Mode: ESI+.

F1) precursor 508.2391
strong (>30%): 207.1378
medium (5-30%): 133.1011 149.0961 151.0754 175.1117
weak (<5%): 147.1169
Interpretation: C22H38NO12+; most likely C22H34O12 as [M+NH4]+. No structure assigned. Eluted at 300 s.
Peak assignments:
  133.1011 = C10H13+
  147.1169 = C11H15+
  149.0961 = C10H13O+
  151.0754 = C9H11O2+
  175.1117 = C12H15O+
  207.1378 = C13H19O2+

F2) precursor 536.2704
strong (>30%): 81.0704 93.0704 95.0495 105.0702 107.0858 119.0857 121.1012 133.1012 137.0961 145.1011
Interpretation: C24H42NO12+; most likely C24H38O12 as [M+NH4]+. No structure assigned. Eluted at 301 s.
Peak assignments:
  81.0704 = C6H9+
  93.0704 = C7H9+
  95.0495 = C6H7O+
  105.0702 = C8H9+
  107.0858 = C8H11+
  119.0857 = C9H11+
  121.1012 = C9H13+
  133.1012 = C10H13+
  137.0961 = C9H13O+
  145.1011 = C11H13+

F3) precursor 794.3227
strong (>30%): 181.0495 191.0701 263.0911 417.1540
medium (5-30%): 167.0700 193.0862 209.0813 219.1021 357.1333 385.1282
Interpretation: C38H52NO17+; most likely C38H48O17 as [M+NH4]+. No structure assigned. Eluted at 304 s.
Peak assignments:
  167.0700 = C9H11O3+
  181.0495 = C9H9O4+
  191.0701 = C11H11O3+
  193.0862 = C11H13O3+
  209.0813 = C11H13O4+
  219.1021 = C13H15O3+
  263.0911 = C14H15O5+
  357.1333 = C20H21O6+
  385.1282 = C21H21O7+
  417.1540 = C22H25O8+

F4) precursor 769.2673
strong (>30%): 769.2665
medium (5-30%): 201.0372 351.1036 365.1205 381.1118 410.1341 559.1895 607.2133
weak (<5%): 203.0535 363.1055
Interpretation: C37H46NaO16+; most likely C37H46O16 as [M+Na]+. No structure assigned. Eluted at 301 s.
Chance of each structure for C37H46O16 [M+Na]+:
  COc1cc(C2OCC3C(c4cc(OC)c(OC(CO)C(O)c5ccc(OC6OC(CO)C(O)C(O)C6O)c(OC)c5)c(OC)c4)OCC23)ccc1O (in silico), p=0.14
  COc1cc(C2OC(c3cc(OC)c(OC(CO)C(O)c4ccc(OC5OC(CO)C(O)C(O)C5O)c(OC)c4)c(OC)c3)C3COCC23)ccc1O, p=0.04
  something else, p=0.82
Peak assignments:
  201.0372 = C6H10NaO6+
  203.0535 = C6H12NaO6+
  363.1055 = C16H20NaO8+
  365.1205 = C16H22NaO8+
  381.1118 = C25H17O4+
  410.1341 = C21H23NaO7+•
  607.2133 = C31H36NaO11+
  769.2665 = C37H46NaO16+ precursor

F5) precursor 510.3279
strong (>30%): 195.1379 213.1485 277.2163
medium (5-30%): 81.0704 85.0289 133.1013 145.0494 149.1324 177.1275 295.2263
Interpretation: C24H48NO10+; most likely C24H44O10 as [M+NH4]+. No structure assigned. Eluted at 329 s.
Peak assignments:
  81.0704 = C6H9+
  85.0289 = C4H5O2+
  133.1013 = C10H13+
  145.0494 = C6H9O4+
  149.1324 = C11H17+
  177.1275 = C12H17O+
  195.1379 = C12H19O2+
  213.1485 = C12H21O3+
  277.2163 = C18H29O2+

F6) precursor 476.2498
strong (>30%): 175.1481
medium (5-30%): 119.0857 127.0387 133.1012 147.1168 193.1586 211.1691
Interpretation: C22H38NO10+; most likely C22H34O10 as [M+NH4]+. No structure assigned. Eluted at 315 s.
Chance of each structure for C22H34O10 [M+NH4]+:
  CC1=CC(=O)CC(C)(C)C1CCC(C)OC1OC(COC(=O)CC(=O)O)C(O)C(O)C1O, p=0.38
  CC(=O)CCC1=C(C)CC(OC2OC(COC(=O)CC(=O)O)C(O)C(O)C2O)CC1(C)C (in silico), p=0.04
  something else, p=0.58
Peak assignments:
  119.0857 = C9H11+
  127.0387 = C6H7O3+
  133.1012 = C10H13+
  147.1168 = C11H15+
  175.1481 = C13H19+
  193.1586 = C13H21O+
  211.1691 = C13H23O2+

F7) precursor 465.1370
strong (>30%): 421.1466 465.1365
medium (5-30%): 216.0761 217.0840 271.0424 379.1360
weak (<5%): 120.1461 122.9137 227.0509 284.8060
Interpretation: C20H26NaO11+; most likely C20H26O11 as [M+Na]+. No structure assigned. Eluted at 330 s.
Chance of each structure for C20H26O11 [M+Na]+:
  CC=Cc1cc(OC)c(OC2OC(COC(=O)CC(=O)O)C(O)C(O)C2O)c(OC)c1 (in silico), p=0.18
  something else, p=0.82
Peak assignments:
  216.0761 = C11H13NaO3+•
  217.0840 = C11H14NaO3+
  271.0424 = C9H12NaO8+
  379.1360 = C17H24NaO8+ (C3H2O3 lost)
  421.1466 = C19H26NaO9+ (CO2 lost)
  465.1365 = C20H26NaO11+ precursor

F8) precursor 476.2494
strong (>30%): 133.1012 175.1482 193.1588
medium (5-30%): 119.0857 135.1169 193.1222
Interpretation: C22H38NO10+; most likely C22H34O10 as [M+NH4]+. No structure assigned. Eluted at 327 s.
Chance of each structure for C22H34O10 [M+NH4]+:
  CC1=CC(=O)CC(C)(C)C1CCC(C)OC1OC(COC(=O)CC(=O)O)C(O)C(O)C1O, p=0.26
  something else, p=0.74
Peak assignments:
  119.0857 = C9H11+
  133.1012 = C10H13+
  135.1169 = C10H15+
  175.1482 = C13H19+
  193.1222 = C12H17O2+
  193.1588 = C13H21O+

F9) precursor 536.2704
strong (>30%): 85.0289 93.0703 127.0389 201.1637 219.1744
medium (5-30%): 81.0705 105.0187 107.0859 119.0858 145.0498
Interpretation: C24H42NO12+; most likely C24H38O12 as [M+NH4]+. No structure assigned. Eluted at 316 s.
Peak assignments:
  81.0705 = C6H9+
  85.0289 = C4H5O2+
  93.0703 = C7H9+
  105.0187 = C3H5O4+
  107.0859 = C8H11+
  119.0858 = C9H11+
  127.0389 = C6H7O3+
  145.0498 = C6H9O4+
  201.1637 = C15H21+
  219.1744 = C15H23O+

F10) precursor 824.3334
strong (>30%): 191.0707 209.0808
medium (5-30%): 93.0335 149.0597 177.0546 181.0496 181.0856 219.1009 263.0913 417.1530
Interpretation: C39H54NO18+; most likely C39H50O18 as [M+NH4]+. No structure assigned. Eluted at 308 s.
Chance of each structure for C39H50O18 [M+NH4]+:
  COc1cc(C2OCC3C(c4cc(OC)c(OC(CO)C(O)c5cc(OC)c(OC6OC(CO)C(O)C(O)C6O)c(OC)c5)c(OC)c4)OCC23)cc(OC)c1O, p=0.09
  COc1cc(C(O)C(CO)Oc2c(OC)cc(C3OCC4C(c5cc(OC)c(OC6OC(CO)C(O)C(O)C6O)c(OC)c5)OCC34)cc2OC)cc(OC)c1O, p=0.07
  something else, p=0.84
Peak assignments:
  93.0335 = C6H5O+
  149.0597 = C9H9O2+
  177.0546 = C10H9O3+
  181.0496 = C9H9O4+
  181.0856 = C10H13O3+
  191.0707 = C11H11O3+
  209.0808 = C11H13O4+
  219.1009 = C13H15O3+
  263.0913 = C14H15O5+
  417.1530 = C22H25O8+

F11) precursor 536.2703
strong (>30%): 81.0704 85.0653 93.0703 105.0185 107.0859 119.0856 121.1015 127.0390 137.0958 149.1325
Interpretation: C24H42NO12+; most likely C24H38O12 as [M+NH4]+. No structure assigned. Eluted at 303 s.
Peak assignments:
  81.0704 = C6H9+
  85.0653 = C5H9O+
  93.0703 = C7H9+
  105.0185 = C3H5O4+
  107.0859 = C8H11+
  119.0856 = C9H11+
  121.1015 = C9H13+
  127.0390 = C6H7O3+
  137.0958 = C9H13O+
  149.1325 = C11H17+

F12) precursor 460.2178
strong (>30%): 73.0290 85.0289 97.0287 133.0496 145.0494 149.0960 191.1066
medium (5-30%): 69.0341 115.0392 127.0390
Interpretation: C21H34NO10+; most likely C21H30O10 as [M+NH4]+. No structure assigned. Eluted at 317 s.
Peak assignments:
  69.0341 = C4H5O+
  73.0290 = C3H5O2+
  85.0289 = C4H5O2+
  97.0287 = C5H5O2+
  115.0392 = C5H7O3+
  127.0390 = C6H7O3+
  133.0496 = C5H9O4+
  145.0494 = C6H9O4+
  149.0960 = C10H13O+
  191.1066 = C12H15O2+

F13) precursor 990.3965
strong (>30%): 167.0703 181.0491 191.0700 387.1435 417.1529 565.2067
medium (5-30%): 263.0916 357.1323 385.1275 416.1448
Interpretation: The ion is C48H64NO21+. Likely class: Lignan glycosides. Eluted at 317 s.
Peak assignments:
  167.0703 = C9H11O3+
  181.0491 = C9H9O4+
  191.0700 = C11H11O3+
  263.0916 = C14H15O5+
  357.1323 = C20H21O6+
  385.1275 = C21H21O7+
  387.1435 = C21H23O7+
  416.1448 = C32H18N+
  417.1529 = C22H25O8+
  565.2067 = C31H33O10+

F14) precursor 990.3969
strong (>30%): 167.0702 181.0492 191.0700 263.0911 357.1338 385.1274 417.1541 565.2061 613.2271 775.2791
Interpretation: The ion is C48H64NO21+. Likely class: Lignan glycosides. Eluted at 306 s.
Peak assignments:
  167.0702 = C9H11O3+
  181.0492 = C9H9O4+
  191.0700 = C11H11O3+
  263.0911 = C14H15O5+
  357.1338 = C20H21O6+
  385.1274 = C21H21O7+
  417.1541 = C22H25O8+
  565.2061 = C31H33O10+
  613.2271 = C32H37O12+
  775.2791 = C38H47O17+

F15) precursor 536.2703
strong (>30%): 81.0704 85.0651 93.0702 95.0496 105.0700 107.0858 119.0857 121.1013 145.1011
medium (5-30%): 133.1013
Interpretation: C24H42NO12+; most likely C24H38O12 as [M+NH4]+. No structure assigned. Eluted at 305 s.
Peak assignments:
  81.0704 = C6H9+
  85.0651 = C5H9O+
  93.0702 = C7H9+
  95.0496 = C6H7O+
  105.0700 = C8H9+
  107.0858 = C8H11+
  119.0857 = C9H11+
  121.1013 = C9H13+
  133.1013 = C10H13+
  145.1011 = C11H13+

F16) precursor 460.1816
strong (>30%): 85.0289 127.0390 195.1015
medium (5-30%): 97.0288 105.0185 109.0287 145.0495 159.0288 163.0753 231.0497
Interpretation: C20H30NO11+; most likely C20H26O11 as [M+NH4]+. No structure assigned. Eluted at 330 s.
Chance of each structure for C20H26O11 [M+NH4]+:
  C=CCc1cc(OC)c(OC2OC(COC(=O)CC(=O)O)C(O)C(O)C2O)c(OC)c1 (in silico), p=0.11
  something else, p=0.89
Peak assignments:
  85.0289 = C4H5O2+
  97.0288 = C5H5O2+
  105.0185 = C3H5O4+
  109.0287 = C6H5O2+
  127.0390 = C6H7O3+
  145.0495 = C6H9O4+
  159.0288 = C6H7O5+
  163.0753 = C10H11O2+
  195.1015 = C11H15O3+
  231.0497 = C9H11O7+

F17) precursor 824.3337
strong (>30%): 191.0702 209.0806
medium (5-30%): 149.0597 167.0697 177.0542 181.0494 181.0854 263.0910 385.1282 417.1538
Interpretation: C39H54NO18+; most likely C39H50O18 as [M+NH4]+. No structure assigned. Eluted at 303 s.
Chance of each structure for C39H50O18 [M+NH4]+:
  COc1cc(C2OCC3C(c4cc(OC)c(OC(CO)C(O)c5cc(OC)c(OC6OC(CO)C(O)C(O)C6O)c(OC)c5)c(OC)c4)OCC23)cc(OC)c1O, p=0.09
  COc1cc(C(O)C(CO)Oc2c(OC)cc(C3OCC4C(c5cc(OC)c(OC6OC(CO)C(O)C(O)C6O)c(OC)c5)OCC34)cc2OC)cc(OC)c1O, p=0.07
  something else, p=0.84
Peak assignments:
  149.0597 = C9H9O2+
  167.0697 = C9H11O3+
  177.0542 = C10H9O3+
  181.0494 = C9H9O4+
  181.0854 = C10H13O3+
  191.0702 = C11H11O3+
  209.0806 = C11H13O4+
  263.0910 = C14H15O5+
  385.1282 = C21H21O7+
  417.1538 = C22H25O8+

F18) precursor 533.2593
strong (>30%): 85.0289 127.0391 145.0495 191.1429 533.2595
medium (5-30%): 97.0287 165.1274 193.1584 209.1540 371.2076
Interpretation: The ion is C25H41O12+. Eluted at 321 s.
Peak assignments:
  85.0289 = C4H5O2+
  97.0287 = C5H5O2+
  127.0391 = C6H7O3+
  145.0495 = C6H9O4+
  165.1274 = C11H17O+
  191.1429 = C13H19O+
  193.1584 = C13H21O+
  209.1540 = C13H21O2+
  371.2076 = C19H31O7+
  533.2595 = C25H41O12+ precursor

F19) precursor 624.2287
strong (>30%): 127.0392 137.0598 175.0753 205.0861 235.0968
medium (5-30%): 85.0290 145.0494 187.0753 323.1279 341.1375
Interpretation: C29H38NO14+; most likely C29H34O14 as [M+NH4]+. No structure assigned. Likely class: Lignan glycosides. Eluted at 300 s.
Chance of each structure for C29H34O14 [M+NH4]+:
  COc1cc(C2OCC3C(c4ccc(OC5OC(COC(=O)CC(=O)O)C(O)C(O)C5O)c(OC)c4)OCC23)ccc1O (in silico), p=0.15
  something else, p=0.85
Peak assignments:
  85.0290 = C4H5O2+
  127.0392 = C6H7O3+
  137.0598 = C8H9O2+
  145.0494 = C6H9O4+
  175.0753 = C11H11O2+
  187.0753 = C12H11O2+
  205.0861 = C12H13O3+
  235.0968 = C13H15O4+
  323.1279 = C20H19O4+
  341.1375 = C20H21O5+

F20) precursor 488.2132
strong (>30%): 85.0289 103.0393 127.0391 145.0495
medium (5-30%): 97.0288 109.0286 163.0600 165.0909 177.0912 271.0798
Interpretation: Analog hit: 2-(hydroxymethyl)-6-[[3,4,5-trihydroxy-6-(4-prop-2-enylphenoxy)oxan-2-yl]methoxy]oxane-3,4,5-triol | C=CCc1ccc(OC2OC(COC3OC(CO)C(O)C(O)C3O)C(O)C(O)C2O)cc1 | [M+NH4]+ | delta +12.0000 | +C. (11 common, 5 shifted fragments) So [M+NH4]+ of C22H30O11. The scaffold is a hypothesis. Eluted at 331 s.
Peak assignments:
  85.0289 = C4H5O2+
  97.0288 = C5H5O2+
  103.0393 = C4H7O3+
  109.0286 = C6H5O2+
  127.0391 = C6H7O3+
  145.0495 = C6H9O4+
  163.0600 = C6H11O5+

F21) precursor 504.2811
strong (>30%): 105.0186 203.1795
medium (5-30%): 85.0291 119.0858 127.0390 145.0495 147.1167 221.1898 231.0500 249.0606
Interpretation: C24H42NO10+; most likely C24H38O10 as [M+NH4]+. No structure assigned. Eluted at 327 s.
Peak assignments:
  85.0291 = C4H5O2+
  105.0186 = C3H5O4+
  119.0858 = C9H11+
  127.0390 = C6H7O3+
  145.0495 = C6H9O4+
  147.1167 = C11H15+
  203.1795 = C15H23+
  221.1898 = C15H25O+
  231.0500 = C9H11O7+
  249.0606 = C9H13O8+

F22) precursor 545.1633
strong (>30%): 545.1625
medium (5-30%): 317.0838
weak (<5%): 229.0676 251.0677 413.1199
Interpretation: C25H30NaO12+; most likely C25H30O12 as [M+Na]+. No structure assigned. Likely class: Benzene and substituted derivatives. Eluted at 324 s.
Peak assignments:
  229.0676 = C8H14NaO6+
  251.0677 = C14H12NaO3+
  317.0838 = C11H18NaO9+
  413.1199 = C20H22NaO8+
  545.1625 = C25H30NaO12+ precursor

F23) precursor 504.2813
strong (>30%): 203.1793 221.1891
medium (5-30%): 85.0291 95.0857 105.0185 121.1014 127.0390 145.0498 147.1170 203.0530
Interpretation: C24H42NO10+; most likely C24H38O10 as [M+NH4]+. No structure assigned. Eluted at 328 s.
Peak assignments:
  85.0291 = C4H5O2+
  95.0857 = C7H11+
  105.0185 = C3H5O4+
  121.1014 = C9H13+
  127.0390 = C6H7O3+
  145.0498 = C6H9O4+
  147.1170 = C11H15+
  203.1793 = C15H23+

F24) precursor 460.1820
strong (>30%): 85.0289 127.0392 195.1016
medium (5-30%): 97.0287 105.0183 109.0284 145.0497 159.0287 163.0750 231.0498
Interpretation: C20H30NO11+; most likely C20H26O11 as [M+NH4]+. No structure assigned. Eluted at 323 s.
Chance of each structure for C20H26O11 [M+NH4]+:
  C=CCc1cc(OC)c(OC2OC(COC(=O)CC(=O)O)C(O)C(O)C2O)c(OC)c1 (in silico), p=0.11
  something else, p=0.89
Peak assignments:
  85.0289 = C4H5O2+
  97.0287 = C5H5O2+
  105.0183 = C3H5O4+
  109.0284 = C6H5O2+
  127.0392 = C6H7O3+
  145.0497 = C6H9O4+
  159.0287 = C6H7O5+
  163.0750 = C10H11O2+
  195.1016 = C11H15O3+
  231.0498 = C9H11O7+

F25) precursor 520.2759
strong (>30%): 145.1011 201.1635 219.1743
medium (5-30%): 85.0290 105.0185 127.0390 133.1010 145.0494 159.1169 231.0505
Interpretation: C24H42NO11+; most likely C24H38O11 as [M+NH4]+. No structure assigned. Eluted at 302 s.
Peak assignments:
  85.0290 = C4H5O2+
  105.0185 = C3H5O4+
  127.0390 = C6H7O3+
  133.1010 = C10H13+
  145.0494 = C6H9O4+
  145.1011 = C11H13+
  159.1169 = C12H15+
  201.1635 = C15H21+
  219.1743 = C15H23O+
  231.0505 = C9H11O7+

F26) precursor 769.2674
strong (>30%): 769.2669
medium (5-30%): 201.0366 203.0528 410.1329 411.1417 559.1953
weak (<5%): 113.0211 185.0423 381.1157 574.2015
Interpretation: C37H46NaO16+; most likely C37H46O16 as [M+Na]+. No structure assigned. Likely class: Lignan glycosides. Eluted at 308 s.
Peak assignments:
  113.0211 = C3H6NaO3+
  185.0423 = C6H10NaO5+
  201.0366 = C6H10NaO6+
  203.0528 = C6H12NaO6+
  381.1157 = C16H22NaO9+
  410.1329 = C21H23NaO7+•
  411.1417 = C21H24NaO7+
  559.1953 = C30H32NaO9+
  769.2669 = C37H46NaO16+ precursor

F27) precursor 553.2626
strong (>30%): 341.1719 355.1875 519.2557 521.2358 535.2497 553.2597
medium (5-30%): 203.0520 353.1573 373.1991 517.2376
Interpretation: C26H42NaO11+; most likely C26H42O11 as [M+Na]+. No structure assigned. Eluted at 320 s.
Peak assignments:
  203.0520 = C6H12NaO6+
  341.1719 = C19H26NaO4+
  353.1573 = C16H26NaO7+
  355.1875 = C20H28NaO4+
  373.1991 = C20H30NaO5+
  521.2358 = C25H38NaO10+ (CH4O lost)
  535.2497 = C26H40NaO10+ (H2O lost)
  553.2597 = C26H42NaO11+ precursor

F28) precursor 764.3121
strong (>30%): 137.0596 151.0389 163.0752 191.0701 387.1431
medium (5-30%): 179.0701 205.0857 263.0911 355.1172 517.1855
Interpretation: C37H50NO16+; most likely C37H46O16 as [M+NH4]+. No structure assigned. Likely class: Lignan glycosides. Eluted at 305 s.
Peak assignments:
  137.0596 = C8H9O2+
  151.0389 = C8H7O3+
  163.0752 = C10H11O2+
  179.0701 = C10H11O3+
  191.0701 = C11H11O3+
  205.0857 = C12H13O3+
  263.0911 = C14H15O5+
  355.1172 = C20H19O6+
  387.1431 = C21H23O7+

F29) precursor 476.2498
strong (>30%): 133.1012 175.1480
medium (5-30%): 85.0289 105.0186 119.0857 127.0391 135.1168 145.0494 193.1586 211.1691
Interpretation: C22H38NO10+; most likely C22H34O10 as [M+NH4]+. No structure assigned. Eluted at 313 s.
Chance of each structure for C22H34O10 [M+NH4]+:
  CC1=CC(=O)CC(C)(C)C1CCC(C)OC1OC(COC(=O)CC(=O)O)C(O)C(O)C1O, p=0.38
  CC(=O)CCC1=C(C)CC(OC2OC(COC(=O)CC(=O)O)C(O)C(O)C2O)CC1(C)C (in silico), p=0.04
  something else, p=0.58
Peak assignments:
  85.0289 = C4H5O2+
  105.0186 = C3H5O4+
  119.0857 = C9H11+
  127.0391 = C6H7O3+
  133.1012 = C10H13+
  135.1168 = C10H15+
  145.0494 = C6H9O4+
  175.1480 = C13H19+
  193.1586 = C13H21O+
  211.1691 = C13H23O2+

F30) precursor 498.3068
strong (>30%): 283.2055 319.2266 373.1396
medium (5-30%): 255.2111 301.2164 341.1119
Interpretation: C26H44NO8+; most likely C26H40O8 as [M+NH4]+. No structure assigned. Eluted at 329 s.
Peak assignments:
  255.2111 = C19H27+
  301.2164 = C20H29O2+
  319.2266 = C20H31O3+

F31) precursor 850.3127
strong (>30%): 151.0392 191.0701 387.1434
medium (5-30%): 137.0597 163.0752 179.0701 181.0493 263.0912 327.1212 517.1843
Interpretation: C40H52NO19+; most likely C40H48O19 as [M+NH4]+. No structure assigned. Eluted at 322 s.
Peak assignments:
  137.0597 = C8H9O2+
  151.0392 = C8H7O3+
  163.0752 = C10H11O2+
  179.0701 = C10H11O3+
  181.0493 = C9H9O4+
  191.0701 = C11H11O3+
  263.0912 = C14H15O5+
  387.1434 = C21H23O7+
  517.1843 = C30H29O8+

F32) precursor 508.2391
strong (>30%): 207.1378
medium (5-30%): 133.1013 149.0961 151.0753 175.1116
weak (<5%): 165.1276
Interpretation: C22H38NO12+; most likely C22H34O12 as [M+NH4]+. No structure assigned. Eluted at 301 s.
Peak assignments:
  133.1013 = C10H13+
  149.0961 = C10H13O+
  151.0753 = C9H11O2+
  165.1276 = C11H17O+
  175.1116 = C12H15O+
  207.1378 = C13H19O2+

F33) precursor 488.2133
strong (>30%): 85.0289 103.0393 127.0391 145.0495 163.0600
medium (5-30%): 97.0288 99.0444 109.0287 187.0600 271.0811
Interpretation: Level 3: related to the [M+NH4]+ ion of 2-(hydroxymethyl)-6-[[3,4,5-trihydroxy-6-(4-prop-2-enylphenoxy)oxan-2-yl]methoxy]oxane-3,4,5-triol, C=CCc1ccc(OC2OC(COC3OC(CO)C(O)C(O)C3O)C(O)C(O)C2O)cc1, with +C (+12.0000 Da). (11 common, 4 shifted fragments) Ion C22H34NO11+, neutral C22H30O11. The formula is firmer than the structure. Eluted at 326 s.
Peak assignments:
  85.0289 = C4H5O2+
  97.0288 = C5H5O2+
  99.0444 = C5H7O2+
  103.0393 = C4H7O3+
  109.0287 = C6H5O2+
  127.0391 = C6H7O3+
  145.0495 = C6H9O4+
  163.0600 = C6H11O5+
  271.0811 = C12H15O7+

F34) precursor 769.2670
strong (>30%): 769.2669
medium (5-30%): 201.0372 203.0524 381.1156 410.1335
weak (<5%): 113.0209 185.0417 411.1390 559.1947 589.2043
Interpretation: C37H46NaO16+; most likely C37H46O16 as [M+Na]+. No structure assigned. Likely class: Lignan glycosides. Eluted at 306 s.
Peak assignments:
  113.0209 = C3H6NaO3+
  185.0417 = C6H10NaO5+
  201.0372 = C6H10NaO6+
  203.0524 = C6H12NaO6+
  381.1156 = C16H22NaO9+
  410.1335 = C21H23NaO7+•
  559.1947 = C30H32NaO9+
  589.2043 = C31H34NaO10+
  769.2669 = C37H46NaO16+ precursor

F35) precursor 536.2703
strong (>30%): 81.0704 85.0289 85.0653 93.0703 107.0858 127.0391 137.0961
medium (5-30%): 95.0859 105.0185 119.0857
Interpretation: C24H42NO12+; most likely C24H38O12 as [M+NH4]+. No structure assigned. Eluted at 300 s.
Peak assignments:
  81.0704 = C6H9+
  85.0289 = C4H5O2+
  85.0653 = C5H9O+
  93.0703 = C7H9+
  95.0859 = C7H11+
  105.0185 = C3H5O4+
  107.0858 = C8H11+
  119.0857 = C9H11+
  127.0391 = C6H7O3+
  137.0961 = C9H13O+

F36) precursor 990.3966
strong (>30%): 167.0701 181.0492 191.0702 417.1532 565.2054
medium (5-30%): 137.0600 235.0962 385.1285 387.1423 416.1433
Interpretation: The ion is C48H64NO21+. Eluted at 312 s.
Peak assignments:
  137.0600 = C8H9O2+
  167.0701 = C9H11O3+
  181.0492 = C9H9O4+
  191.0702 = C11H11O3+
  235.0962 = C13H15O4+
  385.1285 = C21H21O7+
  387.1423 = C21H23O7+
  416.1433 = C32H18N+
  417.1532 = C22H25O8+
  565.2054 = C31H33O10+

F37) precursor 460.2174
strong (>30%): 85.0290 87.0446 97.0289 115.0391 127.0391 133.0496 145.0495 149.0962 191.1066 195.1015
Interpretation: The ion is C21H34NO10+. Eluted at 322 s.
Peak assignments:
  85.0290 = C4H5O2+
  87.0446 = C4H7O2+
  97.0289 = C5H5O2+
  115.0391 = C5H7O3+
  127.0391 = C6H7O3+
  133.0496 = C5H9O4+
  145.0495 = C6H9O4+
  149.0962 = C10H13O+
  191.1066 = C12H15O2+
  195.1015 = C11H15O3+

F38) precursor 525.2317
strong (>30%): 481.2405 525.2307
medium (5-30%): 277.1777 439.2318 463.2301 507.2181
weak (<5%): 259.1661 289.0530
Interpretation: C24H38NaO11+; most likely C24H38O11 as [M+Na]+. No structure assigned. Eluted at 323 s.
Peak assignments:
  259.1661 = C15H24NaO2+
  277.1777 = C15H26NaO3+
  289.0530 = C9H14NaO9+
  463.2301 = C23H36NaO8+ (CH2O3 lost)
  481.2405 = C23H38NaO9+ (CO2 lost)
  507.2181 = C24H36NaO10+ (H2O lost)
  525.2307 = C24H38NaO11+ precursor

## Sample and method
Species: Helianthus tuberosus
MS platform: Orbitrap Fusion
Sample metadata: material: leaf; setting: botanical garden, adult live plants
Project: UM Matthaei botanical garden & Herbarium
